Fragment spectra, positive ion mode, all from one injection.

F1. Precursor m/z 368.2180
223.144 = 999 (C12H19N2O2+);
350.206 = 247;
153.066 = 246 (C7H9N2O2+);
74.097 = 222 (C4H12N+);
142.050 = 196 (C6H8NO3+);
141.066 = 191 (C6H9N2O2+);
135.055 = 155 (C7H7N2O+);
111.056 = 150 (C5H7N2O+);
218.220 = 125;
100.113 = 110 (C6H14N+)
Ion C18H30N3O5+, likely [M+H]+ of C18H29N3O5; structure open. Estimated probability 0.83. RT = 239 s

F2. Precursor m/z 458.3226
210.149 = 999 (C12H20NO2+);
86.097 = 488 (C5H12N+);
214.144 = 471 (C11H20NO3+);
182.154 = 381 (C11H20NO+);
100.113 = 361 (C6H14N+);
196.133 = 358 (C11H18NO2+);
440.313 = 308 (C23H42N3O5+ loss of H2O);
128.071 = 215 (C6H10NO2+);
228.160 = 209 (C12H22NO3+);
168.138 = 186 (C10H18NO+)
Ion C23H44N3O6+, likely [M+H]+ of C23H43N3O6; structure open. Estimated probability 0.90. RT = 240 s

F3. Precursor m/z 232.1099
204.115 = 999 (C10H19ClNO+ loss of CO);
69.071 = 498 (C5H9+);
232.110 = 168 (precursor);
122.073 = 149 (C5H13ClN+);
105.047 = 135 (C5H10Cl+);
168.138 = 63 (C10H18NO+ loss of CHClO);
186.105 = 59 (C10H17ClN+ loss of CH2O2);
111.044 = 46 (C6H7O2+);
83.050 = 44 (C5H7O+);
85.065 = 44 (C5H9O+)
The ion is C11H19ClNO2+. Estimated probability 0.99. RT = 242 s

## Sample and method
Source given for the study: environmental samples
MS platform: Q Exactive
Material: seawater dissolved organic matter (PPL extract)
Method: LC-MS/MS positive mode, Q Exactive
Setting: shipboard incubation experiment
Title: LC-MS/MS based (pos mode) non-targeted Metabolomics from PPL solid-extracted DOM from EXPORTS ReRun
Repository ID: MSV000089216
